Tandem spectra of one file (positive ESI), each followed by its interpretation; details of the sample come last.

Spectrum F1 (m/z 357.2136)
pic 72.0811 intensité 0.08 C4H10N+
pic 80.0200 intensité 0.03
pic 84.0446 intensité 0.05 C4H6NO+
pic 84.0809 intensité 0.24 C5H10N+
pic 129.1023 intensité 1.00 C6H13N2O+
pic 130.1059 intensité 0.07
pic 139.0867 intensité 0.04
pic 140.0682 intensité 0.07
pic 195.1124 intensité 0.03
pic 222.1240 intensité 0.10 C11H16N3O2+
pic 240.1344 intensité 0.29 C11H18N3O3+
pic 258.1455 intensité 0.11 C11H20N3O4+ (loss of C5H9NO)
pic 317.8495 intensité 0.03
pic 357.2138 intensité 0.21 C16H29N4O5+ precursor
Call: The ion is C16H29N4O5+. Estimated probability 0.97. Retention time: 0.5 min.
Ranked candidates: Glu-Lys-Val, CC(C)C(NC(=O)C(CCCCN)NC(=O)C(N)CCC(=O)O)C(=O)O as [M+H-H2O]+ 17%; CC(C)C(NC(=O)C(CCCCN)NC(=O)C1CCC(=O)N1)C(=O)O as [M+H]+ (in silico) 11%; something else 72%

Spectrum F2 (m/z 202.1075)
pic 60.0813 intensité 0.16 C3H10N+
pic 84.0445 intensité 0.13 C4H6NO+
pic 85.0286 intensité 1.00 C4H5O2+
pic 112.1122 intensité 0.44 C7H14N+ (loss of C2H2O4)
pic 116.0342 intensité 0.19 C4H6NO3+ (loss of C5H10O)
pic 124.0757 intensité 0.20 C7H10NO+ (loss of C2H6O3)
pic 126.0551 intensité 0.18 C6H8NO2+ (loss of C3H8O2)
pic 129.1387 intensité 0.54
pic 132.9697 intensité 0.11
pic 142.0865 intensité 0.11 C7H12NO2+ (loss of C2H4O2)
pic 145.0497 intensité 0.17 C6H9O4+ (loss of C3H7N)
pic 160.0972 intensité 0.11 C7H14NO3+ (loss of C2H2O)
pic 184.0970 intensité 0.16 C9H14NO3+ (loss of H2O)
pic 202.1074 intensité 0.46 C9H16NO4+ precursor
Call: The ion is C9H16NO4+. Estimated probability 1.00. Retention time: 0.5 min.
Ranked candidates for C9H17NO5 [M+H-H2O]+: pantothenic acid, CC(C)(CO)C(O)C(=O)NCCC(=O)O 11%; something else 89%

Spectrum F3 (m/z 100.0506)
pic 55.0548 intensité 0.07
pic 56.0136 intensité 0.05 C2H2NO+ (loss of CH4N2)
pic 56.0500 intensité 0.03
pic 56.9653 intensité 0.03
pic 57.0453 intensité 0.17 C2H5N2+ (loss of HNCO)
pic 72.0447 intensité 0.03
pic 72.0559 intensité 0.03
pic 73.0400 intensité 1.00 C2H5N2O+ (loss of HCN)
pic 74.0433 intensité 0.02
pic 79.0181 intensité 0.03
pic 82.0654 intensité 0.02
pic 83.0242 intensité 0.10 C3H3N2O+ (loss of NH3)
pic 83.0494 intensité 0.05
pic 100.0506 intensité 0.61 C3H6N3O+ precursor
Call: Likely formula C3H5N3O ([M+H]+, ion C3H6N3O+). Estimated probability 0.98. Retention time: 0.5 min.
Ranked candidates for C3H5N3O [M+H]+: cyanomethylurea, N#CCNC(N)=O 13%; 5-amino-1H-imidazol-4-ol, Nc1[nH]cnc1O 7%; N=C1OC(=N)C1N (in silico) 6%; 4-amino-1,3-dihydroimidazol-2-one, Nc1c[nH]c(=O)[nH]1 5%; 2,5-dihydro-1H-1,3,5-triazin-6-one, O=C1NC=NCN1 5%; something else 64%

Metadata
Source: Homo sapiens
MS platform: Q Exactive
Material: human milk
Keywords: Human milk, Breastmilk
